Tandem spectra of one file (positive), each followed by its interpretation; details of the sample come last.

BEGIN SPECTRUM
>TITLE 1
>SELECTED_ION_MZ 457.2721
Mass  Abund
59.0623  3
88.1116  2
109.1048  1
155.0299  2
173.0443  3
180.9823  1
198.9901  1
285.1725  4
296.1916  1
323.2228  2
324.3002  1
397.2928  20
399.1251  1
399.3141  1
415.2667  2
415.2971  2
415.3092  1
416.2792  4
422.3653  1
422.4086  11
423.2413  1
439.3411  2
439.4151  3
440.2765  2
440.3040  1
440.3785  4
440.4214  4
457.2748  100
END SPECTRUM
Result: Unassigned. Eluted at 292 s.

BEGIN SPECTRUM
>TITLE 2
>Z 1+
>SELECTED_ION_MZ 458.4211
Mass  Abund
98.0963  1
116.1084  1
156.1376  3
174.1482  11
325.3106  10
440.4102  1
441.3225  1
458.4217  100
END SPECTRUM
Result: Likely formula C27H55NO4 ([M+H]+, ion C27H56NO4+). Likely class: Fatty Acyls. Eluted at 299 s.
Fragment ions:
98.0963 C6H12N+
156.1376 C9H18NO+
174.1482 C9H20NO2+
325.3106 C21H41O2+
440.4102 C27H54NO3+ (loss of H2O)
458.4217 C27H56NO4+ (precursor)
Structure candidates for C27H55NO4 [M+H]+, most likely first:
10% CCCCCCCCCCCCCCCCCC(=O)OC(C)CN(CC(C)O)CC(C)O (in silico)
90% not listed

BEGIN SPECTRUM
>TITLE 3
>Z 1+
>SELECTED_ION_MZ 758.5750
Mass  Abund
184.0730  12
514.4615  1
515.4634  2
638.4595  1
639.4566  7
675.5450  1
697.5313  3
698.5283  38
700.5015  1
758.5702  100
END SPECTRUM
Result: [M+H]+ of PC 34:2, C42H80NO8P. Eluted at 310 s.
Fragment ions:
184.0730 C5H15NO4P+
698.5283 C40H75O7P+•
758.5702 C42H81NO8P+ (precursor)

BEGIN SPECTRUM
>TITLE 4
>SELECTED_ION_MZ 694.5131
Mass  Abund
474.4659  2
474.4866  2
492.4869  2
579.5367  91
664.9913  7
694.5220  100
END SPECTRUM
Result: Unassigned. Eluted at 312 s.

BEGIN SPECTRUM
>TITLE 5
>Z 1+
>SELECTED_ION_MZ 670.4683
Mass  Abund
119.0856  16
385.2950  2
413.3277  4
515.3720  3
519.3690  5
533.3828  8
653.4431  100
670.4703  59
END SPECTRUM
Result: Tentative composition C40H64NO7+. Eluted at 325 s.
Fragment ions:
119.0856 C9H11+
519.3690 C31H51O6+
533.3828 C32H53O6+
653.4431 C40H61O7+ (loss of NH3)
670.4703 C40H64NO7+ (precursor)

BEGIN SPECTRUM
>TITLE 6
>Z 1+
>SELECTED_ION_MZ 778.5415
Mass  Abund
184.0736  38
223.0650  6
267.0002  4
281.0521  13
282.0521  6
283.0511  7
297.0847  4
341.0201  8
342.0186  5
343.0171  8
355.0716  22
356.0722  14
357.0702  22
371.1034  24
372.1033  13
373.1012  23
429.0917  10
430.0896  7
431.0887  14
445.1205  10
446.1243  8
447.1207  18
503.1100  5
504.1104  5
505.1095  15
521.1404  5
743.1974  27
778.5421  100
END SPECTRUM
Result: PC 36:6, C44H76NO8P, [M+H]+; phosphatidylcholine by its class-specific fragments. Eluted at 330 s.
Fragment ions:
184.0736 C5H15NO4P+
282.0521 C12H13NO5P+
283.0511 C16H12O3P+
355.0716 C19H16O5P+
371.1034 C20H20O5P+
778.5421 C44H77NO8P+ (precursor)

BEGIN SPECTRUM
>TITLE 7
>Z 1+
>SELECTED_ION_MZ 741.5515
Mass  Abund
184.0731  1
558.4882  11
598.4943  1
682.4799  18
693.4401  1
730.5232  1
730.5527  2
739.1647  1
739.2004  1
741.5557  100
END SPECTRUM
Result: Likely formula C39H79N2O7P ([M+Na]+, ion C39H79N2NaO7P+). Eluted at 338 s.
Fragment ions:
682.4799 C36H70NNaO7P+ (loss of C3H9N)
741.5557 C39H79N2NaO7P+ (precursor)

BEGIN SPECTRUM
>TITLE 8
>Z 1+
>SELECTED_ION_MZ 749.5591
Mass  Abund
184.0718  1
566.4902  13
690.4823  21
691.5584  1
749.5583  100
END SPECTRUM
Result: Likely formula C41H79N2O6P ([M+Na]+, ion C41H79N2NaO6P+). Eluted at 338 s.
Fragment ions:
690.4823 C38H70NNaO6P+ (loss of C3H9N)
749.5583 C41H79N2NaO6P+ (precursor)

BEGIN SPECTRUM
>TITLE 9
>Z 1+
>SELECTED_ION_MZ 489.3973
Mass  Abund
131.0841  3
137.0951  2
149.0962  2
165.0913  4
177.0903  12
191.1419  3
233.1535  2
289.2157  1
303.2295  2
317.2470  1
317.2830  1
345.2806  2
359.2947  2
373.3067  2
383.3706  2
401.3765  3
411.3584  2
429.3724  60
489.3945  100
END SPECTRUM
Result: The ion is C31H53O4+. Eluted at 342 s.
Fragment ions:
149.0962 C10H13O+
165.0913 C10H13O2+
177.0903 C11H13O2+
401.3765 C28H49O+ (loss of C3H4O3)
429.3724 C29H49O2+ (loss of C2H4O2)
489.3945 C31H53O4+ (precursor)

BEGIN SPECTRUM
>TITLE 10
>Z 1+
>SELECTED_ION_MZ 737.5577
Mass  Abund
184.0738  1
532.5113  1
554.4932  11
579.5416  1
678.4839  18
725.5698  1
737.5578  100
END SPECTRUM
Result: Likely formula C40H79N2O6P ([M+Na]+, ion C40H79N2NaO6P+). Eluted at 346 s.
Fragment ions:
579.5416 C34H72N2NaO3+
678.4839 C37H70NNaO6P+ (loss of C3H9N)
737.5578 C40H79N2NaO6P+ (precursor)

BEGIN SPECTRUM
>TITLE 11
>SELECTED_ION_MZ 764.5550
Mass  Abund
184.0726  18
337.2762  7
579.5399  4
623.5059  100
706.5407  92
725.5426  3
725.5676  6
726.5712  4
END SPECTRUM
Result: Not annotated. Eluted at 358 s.

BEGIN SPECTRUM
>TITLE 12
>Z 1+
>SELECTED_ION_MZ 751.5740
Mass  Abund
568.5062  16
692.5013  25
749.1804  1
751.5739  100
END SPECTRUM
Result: [M+Na]+ of SM 36:2;O2, C41H81N2O6P. Eluted at 363 s.
Fragment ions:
692.5013 C38H72NNaO6P+ (loss of C3H9N)
751.5739 C41H81N2NaO6P+ (precursor)

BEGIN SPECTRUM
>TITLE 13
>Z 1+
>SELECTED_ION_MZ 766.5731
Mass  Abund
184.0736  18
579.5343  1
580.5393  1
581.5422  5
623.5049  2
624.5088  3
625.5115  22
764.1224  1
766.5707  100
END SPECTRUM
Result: Level 3: PC O-36:5 | C44H80NO7P | [M+H]+. Eluted at 375 s.
Fragment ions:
184.0736 C5H15NO4P+
623.5049 C41H67O4+
766.5707 C44H81NO7P+ (precursor)

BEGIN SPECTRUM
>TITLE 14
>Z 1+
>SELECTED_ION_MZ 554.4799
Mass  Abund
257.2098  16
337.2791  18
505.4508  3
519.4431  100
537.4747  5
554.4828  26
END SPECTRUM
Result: Likely formula C33H60O5 ([M+NH4]+, ion C33H64NO5+). Likely class: Glycerolipids. Eluted at 385 s.
Fragment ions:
519.4431 C33H59O4+ (loss of H2O + NH3)
554.4828 C33H64NO5+ (precursor)

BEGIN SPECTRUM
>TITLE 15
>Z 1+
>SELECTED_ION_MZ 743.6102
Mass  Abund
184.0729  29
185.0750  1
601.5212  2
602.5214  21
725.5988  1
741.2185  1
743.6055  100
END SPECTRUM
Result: Lipid: SM 37:2;O2 (C42H83N2O6P, [M+H]+). Eluted at 386 s.
Fragment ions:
184.0729 C5H15NO4P+
725.5988 C42H82N2O5P+ (loss of H2O)
743.6055 C42H84N2O6P+ (precursor)

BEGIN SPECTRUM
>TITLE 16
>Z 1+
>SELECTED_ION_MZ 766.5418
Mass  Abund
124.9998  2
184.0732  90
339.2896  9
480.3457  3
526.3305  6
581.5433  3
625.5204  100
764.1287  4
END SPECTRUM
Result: The ion is C43H77NO8P+. Eluted at 391 s.
Fragment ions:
184.0732 C5H15NO4P+
339.2896 C21H39O3+
526.3305 C28H49NO6P+
625.5204 C41H69O4+

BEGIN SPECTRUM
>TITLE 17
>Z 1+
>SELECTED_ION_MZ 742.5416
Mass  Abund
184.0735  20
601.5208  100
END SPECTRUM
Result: The ion is C41H77NO8P+. Likely class: Glycerophospholipids. Eluted at 394 s.
Fragment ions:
184.0735 C5H15NO4P+
601.5208 C39H69O4+

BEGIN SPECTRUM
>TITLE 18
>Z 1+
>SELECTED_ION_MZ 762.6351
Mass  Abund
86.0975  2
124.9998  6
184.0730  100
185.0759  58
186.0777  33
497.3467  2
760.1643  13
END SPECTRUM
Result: ether phosphatidylcholine; PC O-35:0; C43H88NO7P; [M+H]+. Eluted at 406 s.
Fragment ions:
124.9998 C2H6O4P+
184.0730 C5H15NO4P+

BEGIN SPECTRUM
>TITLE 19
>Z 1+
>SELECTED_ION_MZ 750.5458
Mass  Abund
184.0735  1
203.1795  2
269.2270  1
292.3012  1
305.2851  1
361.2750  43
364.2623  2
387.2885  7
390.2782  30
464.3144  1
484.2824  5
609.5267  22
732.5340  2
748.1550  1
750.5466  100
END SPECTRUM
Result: Likely formula C43H76NO7P ([M+H]+, ion C43H77NO7P+). Eluted at 409 s.
Fragment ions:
203.1795 C15H23+
361.2750 C23H37O3+
387.2885 C25H39O3+
484.2824 C25H43NO6P+
609.5267 C41H69O3+
732.5340 C43H75NO6P+ (loss of H2O)
750.5466 C43H77NO7P+ (precursor)

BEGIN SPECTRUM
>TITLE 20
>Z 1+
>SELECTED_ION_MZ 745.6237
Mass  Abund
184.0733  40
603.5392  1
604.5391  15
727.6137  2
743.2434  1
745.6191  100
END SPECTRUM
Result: sphingomyelin; SM 37:1;O2; C42H85N2O6P; [M+H]+. Eluted at 413 s.
Fragment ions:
184.0733 C5H15NO4P+
727.6137 C42H84N2O5P+ (loss of H2O)
745.6191 C42H86N2O6P+ (precursor)

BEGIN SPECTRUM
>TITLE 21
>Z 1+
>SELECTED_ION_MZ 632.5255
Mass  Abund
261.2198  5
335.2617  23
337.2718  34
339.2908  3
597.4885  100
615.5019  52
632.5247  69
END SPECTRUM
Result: The ion is C39H70NO5+. Likely class: Glycerolipids. Eluted at 416 s.
Fragment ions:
335.2617 C24H33N+•
597.4885 C39H65O4+ (loss of H2O + NH3)
615.5019 C39H67O5+ (loss of NH3)
632.5247 C39H70NO5+ (precursor)

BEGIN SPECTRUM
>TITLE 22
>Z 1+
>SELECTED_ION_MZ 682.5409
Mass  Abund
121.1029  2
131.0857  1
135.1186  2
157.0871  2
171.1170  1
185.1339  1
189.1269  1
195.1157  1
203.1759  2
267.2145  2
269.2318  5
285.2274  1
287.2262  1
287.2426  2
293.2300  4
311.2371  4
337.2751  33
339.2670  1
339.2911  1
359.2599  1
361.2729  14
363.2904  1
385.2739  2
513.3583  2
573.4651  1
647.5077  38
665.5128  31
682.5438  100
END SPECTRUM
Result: Lipid: DG 40:8 (C43H68O5, [M+NH4]+). Eluted at 429 s.
Fragment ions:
311.2371 C22H31O+
337.2751 C21H37O3+
361.2729 C23H37O3+
385.2739 C25H37O3+
513.3583 C32H49O5+
665.5128 C43H69O5+ (loss of NH3)
682.5438 C43H72NO5+ (precursor)

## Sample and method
Run details: method: positive mode; run type: pooled QC
Data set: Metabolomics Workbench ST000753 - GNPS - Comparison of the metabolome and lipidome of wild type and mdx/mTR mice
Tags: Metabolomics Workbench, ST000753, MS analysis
